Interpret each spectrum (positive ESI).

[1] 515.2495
85.029 8 C4H5O2+
103.039 9 C4H7O3+
107.086 7 C8H11+
109.029 5 C6H5O2+
109.102 3
121.101 4
127.039 18
133.101 51 C10H13+
135.081 3
137.096 22 C9H13O+
145.050 16 C6H9O4+
149.132 9 C11H17+
151.111 7 C10H15O+
163.060 9 C6H11O5+
163.148 4
165.127 3
173.133 5 C13H17+
187.060 3
191.143 100 C13H19O+
209.154 42 C13H21O2+
307.101 3
317.211 2
Annotation?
Composition C25H39O11+; not identified further. Estimated probability 1.00. Retention time: 4.9 min.

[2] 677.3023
85.029 9 C4H5O2+
97.029 4
103.040 12 C4H7O3+
107.086 6 C8H11+
109.029 4
121.101 4 C9H13+
127.039 25
133.101 39 C10H13+
135.081 3
137.096 13 C9H13O+
145.049 19 C6H9O4+
149.133 6 C11H17+
151.112 9 C10H15O+
163.061 11 C6H11O5+
163.149 3
173.133 6 C13H17+
191.143 100 C13H19O+
207.065 6 C11H11O4+
209.154 81 C13H21O2+
271.081 8 C12H15O7+
289.092 3
307.102 5 C12H19O9+
Best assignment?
Composition C31H49O16+; not identified further. Estimated probability 0.99. Retention time: 4.9 min.

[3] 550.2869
85.029 33 C4H5O2+
97.029 4
99.044 3
103.039 36 C4H7O3+
109.029 5 C6H5O2+
127.039 67
135.117 3
137.133 4
145.050 81 C6H9O4+
149.132 4
163.060 100 C6H11O5+
163.148 6 C12H19+
167.143 4
187.060 9 C8H11O5+
191.143 13 C13H19O+
205.071 5 C8H13O6+
209.154 29 C13H21O2+
227.164 4
253.070 4 C12H13O6+
271.081 17 C12H15O7+
289.091 15 C12H17O8+
307.102 39 C12H19O9+
Best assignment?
Likely formula C25H40O12 ([M+NH4]+, ion C25H44NO12+). Estimated probability 0.99. Retention time: 4.9 min.

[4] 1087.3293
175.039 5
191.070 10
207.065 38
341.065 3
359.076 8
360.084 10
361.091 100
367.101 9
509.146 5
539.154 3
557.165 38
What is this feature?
No confident match or formula. Retention time: 4.9 min.

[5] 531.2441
85.029 25 C4H5O2+
97.029 11 C5H5O2+
103.039 18 C4H7O3+
109.029 8 C6H5O2+
123.081 8 C8H11O+
127.039 54
133.102 7 C10H13+
145.049 31 C6H9O4+
151.075 57 C9H11O2+
163.060 9 C6H11O5+
163.112 7 C11H15O+
175.039 15 C10H7O3+
187.060 13 C8H11O5+
189.127 14 C13H17O+
207.065 93 C11H11O4+
207.138 100 C13H19O2+
209.153 5 C13H21O2+
225.148 9 C13H21O3+
271.081 9 C12H15O7+
323.091 5
513.234 8 C25H37O11+
531.244 35 C25H39O12+ precursor
Which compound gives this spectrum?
Likely formula C25H38O12 ([M+H]+, ion C25H39O12+). Estimated probability 0.71. Retention time: 4.9 min.

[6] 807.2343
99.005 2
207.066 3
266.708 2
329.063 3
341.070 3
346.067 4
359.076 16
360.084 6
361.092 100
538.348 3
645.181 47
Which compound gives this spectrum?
No confident match or formula. Retention time: 4.9 min.

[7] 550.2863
83.086 2
85.029 8 C4H5O2+
95.050 3
97.029 2
99.044 5 C5H7O2+
103.039 8 C4H7O3+
107.086 2
127.039 14
133.101 2
145.050 16 C6H9O4+
151.112 9 C10H15O+
153.091 8 C9H13O2+
163.060 16 C6H11O5+
167.143 10 C11H19O+
179.143 10 C12H19O+
191.143 5 C13H19O+
207.065 2
209.154 100 C13H21O2+
227.163 2
271.081 3
289.093 2
307.102 5 C12H19O9+
Which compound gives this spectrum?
Likely formula C25H40O12 ([M+NH4]+, ion C25H44NO12+). Estimated probability 0.99. Retention time: 4.9 min.

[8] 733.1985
329.066 5 C17H13O7+
342.073 4
346.069 4
359.075 4 C18H15O8+
360.083 7
361.092 67 C18H17O8+
419.097 12 C20H19O10+
509.144 12 C27H25O10+
571.145 100 C28H27O13+
What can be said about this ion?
Formula C34H36O18 ([M+H]+), rings plus double bonds: 17. No structure assigned. Retention time: 4.9 min.

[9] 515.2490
85.029 8 C4H5O2+
95.050 5 C6H7O+
99.044 5 C5H7O2+
103.039 9 C4H7O3+
107.086 6 C8H11+
109.029 9 C6H5O2+
109.101 4 C8H13+
121.101 4 C9H13+
127.039 21
133.101 47 C10H13+
135.081 4 C9H11O+
137.096 18 C9H13O+
145.049 14 C6H9O4+
147.117 3
149.133 7 C11H17+
151.112 9 C10H15O+
153.091 8 C9H13O2+
163.060 9 C6H11O5+
163.148 7 C12H19+
173.132 8 C13H17+
191.143 100 C13H19O+
209.153 50 C13H21O2+
What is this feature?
Composition C25H39O11+; not identified further. Estimated probability 1.00. Retention time: 4.9 min.

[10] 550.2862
85.029 16 C4H5O2+
94.893 6
103.039 17 C4H7O3+
116.959 6
127.039 35
133.101 7 C10H13+
145.050 26 C6H9O4+
151.111 6 C10H15O+
163.060 36 C6H11O5+
167.143 8 C11H19O+
175.039 10 C10H7O3+
179.143 10 C12H19O+
191.143 12 C13H19O+
207.065 49 C11H11O4+
208.069 9
209.154 100 C13H21O2+
227.164 8 C13H23O3+
307.102 7 C12H19O9+
388.003 7
Which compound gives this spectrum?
Likely formula C25H40O12 ([M+NH4]+, ion C25H44NO12+). Estimated probability 0.95. Retention time: 5.0 min.

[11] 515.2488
85.029 7 C4H5O2+
97.029 2
103.039 7 C4H7O3+
109.029 11 C6H5O2+
127.039 14
133.101 8 C10H13+
137.096 6 C9H13O+
145.049 9 C6H9O4+
149.096 3
149.132 4
151.112 8 C10H15O+
163.060 4
163.148 2
165.127 8 C11H17O+
173.132 2
191.143 26 C13H19O+
209.154 100 C13H21O2+
What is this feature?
Composition C25H39O11+; not identified further. Estimated probability 1.00. Retention time: 5.0 min.

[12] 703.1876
207.065 2
329.065 4 C17H13O7+
330.073 3
331.081 100 C17H15O7+
361.091 10 C18H17O8+
389.087 2
541.134 83 C27H25O12+
What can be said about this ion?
Composition C33H35O17+; not identified further. Class: Flavonoids. Estimated probability 0.92. Retention time: 5.0 min.

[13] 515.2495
85.029 10 C4H5O2+
97.029 2
103.039 10 C4H7O3+
107.086 8 C8H11+
109.029 3
121.102 3
127.039 19
133.101 55 C10H13+
135.081 3
137.096 27 C9H13O+
145.050 16 C6H9O4+
149.132 7 C11H17+
151.112 3
163.060 10 C6H11O5+
163.148 2
165.128 5 C11H17O+
173.133 6 C13H17+
187.060 2
191.143 100 C13H19O+
209.154 56 C13H21O2+
271.081 2
Annotation?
Composition C25H39O11+; not identified further. Estimated probability 1.00. Retention time: 5.0 min.

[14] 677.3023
85.029 7 C4H5O2+
103.039 6 C4H7O3+
107.086 4 C8H11+
109.029 2
127.039 14
133.101 39 C10H13+
137.096 19 C9H13O+
145.050 13 C6H9O4+
149.132 4 C11H17+
163.060 9 C6H11O5+
173.132 4 C13H17+
187.060 2
191.143 100 C13H19O+
207.065 2
209.154 6 C13H21O2+
271.081 4 C12H15O7+
307.101 3
Annotation?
Composition C31H49O16+; not identified further. Estimated probability 0.99. Retention time: 5.0 min.

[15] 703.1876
127.039 3
207.065 6 C11H11O4+
329.066 6 C17H13O7+
331.081 48 C17H15O7+
342.072 2
346.068 2
360.085 4
361.091 42 C18H17O8+
419.098 3
479.129 2
541.134 100 C27H25O12+
Annotation?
Composition C33H35O17+; not identified further. Estimated probability 0.92. Retention time: 5.0 min.

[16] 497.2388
69.034 2
83.050 3
85.029 7 C4H5O2+
103.039 8 C4H7O3+
107.049 2
107.086 10 C8H11+
109.029 3
121.101 2
127.039 14
133.101 41 C10H13+
135.080 3
137.096 19 C9H13O+
145.049 10 C6H9O4+
149.132 5 C11H17+
163.060 7 C6H11O5+
173.132 5 C13H17+
187.060 2
191.143 100 C13H19O+
Identity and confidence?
Composition C25H37O10+; not identified further. Estimated probability 1.00. Retention time: 5.0 min.

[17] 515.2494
85.029 7 C4H5O2+
103.039 8
107.086 7 C8H11+
109.029 2 C6H5O2+
127.039 13
133.101 54 C10H13+
135.080 3 C9H11O+
137.096 26 C9H13O+
145.050 12 C6H9O4+
149.132 6 C11H17+
163.060 10
163.148 3 C12H19+
173.132 5 C13H17+
191.143 100 C13H19O+
209.154 6 C13H21O2+
271.082 2
What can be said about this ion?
Level 3: related to the [M+H]+ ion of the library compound, CC1=C(C=CC(C)OC2OC(CO)C(O)C(O)C2OC2OCC(O)(CO)C2O)C(C)(C)CC(=O)C1, with +C (+12.0000 Da). Likely C25H38O11, observed as [M+H]+. Treat the relationship as a lead only. Retention time: 5.0 min.

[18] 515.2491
85.029 8 C4H5O2+
97.029 2 C5H5O2+
103.039 9
107.086 8 C8H11+
109.029 2 C6H5O2+
121.101 3 C9H13+
127.039 16
133.101 65 C10H13+
135.080 4 C9H11O+
137.096 30 C9H13O+
145.049 13 C6H9O4+
149.133 8 C11H17+
163.060 10
163.148 2 C12H19+
173.132 5 C13H17+
191.143 100 C13H19O+
209.154 10 C13H21O2+
271.082 2
Best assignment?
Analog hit: a known compound | CC1=C(C=CC(C)OC2OC(CO)C(O)C(O)C2OC2OCC(O)(CO)C2O)C(C)(C)CC(=O)C1 | [M+H]+ | delta +12.0000 | +C. Formula C25H38O11, [M+H]+. The scaffold is a hypothesis. Retention time: 5.0 min.

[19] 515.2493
85.029 7 C4H5O2+
103.039 9 C4H7O3+
107.086 8 C8H11+
121.101 2
127.039 15
133.101 66 C10H13+
135.080 4
137.096 27 C9H13O+
145.049 14 C6H9O4+
149.132 7 C11H17+
163.060 9 C6H11O5+
173.133 5 C13H17+
191.143 100 C13H19O+
209.154 12 C13H21O2+
Which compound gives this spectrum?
Composition C25H39O11+; not identified further. Estimated probability 1.00. Retention time: 5.0 min.

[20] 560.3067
85.029 3
103.039 4
107.086 4
127.039 8
133.101 38 C10H13+
137.096 14 C9H13O+
145.049 9 C6H9O4+
149.132 4
163.060 8 C6H11O5+
173.132 3
191.143 100 C13H19O+
209.154 12 C13H21O2+
271.081 2
307.103 3
Identity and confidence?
Likely formula C27H42O11 ([M+NH4]+, ion C27H46NO11+). Estimated probability 0.99. Retention time: 5.0 min.

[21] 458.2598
63.045 25 C2H7O2+
69.034 17 C4H5O+
72.049 4
74.097 7
82.896 5
85.029 12 C4H5O2+
85.102 18 C6H13+
87.045 28 C4H7O2+
97.029 35 C5H5O2+
115.039 100 C5H7O3+
133.050 93 C5H9O4+
137.006 7
145.049 5 C6H9O4+
147.138 71 C8H19O2+
150.076 5 C5H12NO4+
152.884 5
169.049 5 C8H9O4+
210.095 26
216.086 5 C9H14NO5+
349.095 5
386.419 5
422.169 4
Best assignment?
Likely formula C19H36O11 ([M+NH4]+, ion C19H40NO11+). Estimated probability 0.96. Retention time: 5.1 min.

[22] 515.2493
85.029 7 C4H5O2+
97.029 2
103.039 8 C4H7O3+
107.050 2
107.086 7 C8H11+
109.102 2
121.102 3
127.039 17
133.101 62 C10H13+
135.081 3
137.096 28 C9H13O+
145.049 14 C6H9O4+
149.132 7 C11H17+
151.112 4
163.060 7 C6H11O5+
163.148 3
173.133 5 C13H17+
191.143 100 C13H19O+
209.154 22 C13H21O2+
271.081 3
Which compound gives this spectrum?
Composition C25H39O11+; not identified further. Estimated probability 1.00. Retention time: 5.1 min.

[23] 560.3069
85.029 4
103.039 4
107.086 4
127.039 8
133.101 39 C10H13+
137.096 16 C9H13O+
145.050 10 C6H9O4+
149.132 4 C11H17+
163.060 9 C6H11O5+
163.148 2
173.133 3
191.143 100 C13H19O+
209.153 23 C13H21O2+
271.081 2
307.102 3
Identity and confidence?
Likely formula C27H42O11 ([M+NH4]+, ion C27H46NO11+). Estimated probability 0.99. Retention time: 5.1 min.

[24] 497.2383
81.070 2
85.029 7 C4H5O2+
103.039 9 C4H7O3+
107.049 2
107.086 11 C8H11+
121.102 3
127.039 15
133.101 46 C10H13+
135.080 3
137.096 20 C9H13O+
145.049 10 C6H9O4+
149.096 2
149.132 6 C11H17+
163.060 6 C6H11O5+
173.133 5 C13H17+
187.061 3
191.143 100 C13H19O+
271.081 2
Identity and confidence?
Composition C25H37O10+; not identified further. Estimated probability 1.00. Retention time: 5.1 min.

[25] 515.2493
85.029 7 C4H5O2+
95.086 2
103.040 8 C4H7O3+
107.086 8 C8H11+
109.029 4 C6H5O2+
121.101 7 C9H13+
125.096 2
127.039 15
133.101 44 C10H13+
135.080 5 C9H11O+
137.096 22 C9H13O+
145.050 11 C6H9O4+
147.117 4
149.096 3
149.133 6 C11H17+
151.112 13 C10H15O+
163.060 9 C6H11O5+
163.149 6 C12H19+
165.128 3
173.133 8 C13H17+
191.143 100 C13H19O+
209.153 46 C13H21O2+
Which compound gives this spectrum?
Composition C25H39O11+; not identified further. Estimated probability 1.00. Retention time: 5.1 min.

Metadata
Organism or sample type: Clusia rosea
Mass spectrometer: Orbitrap Fusion
Study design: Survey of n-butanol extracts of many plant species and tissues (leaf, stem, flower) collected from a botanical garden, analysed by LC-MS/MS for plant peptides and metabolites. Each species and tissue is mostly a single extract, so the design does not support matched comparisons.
Material: leaf
Setting: botanical garden, adult live plants
Data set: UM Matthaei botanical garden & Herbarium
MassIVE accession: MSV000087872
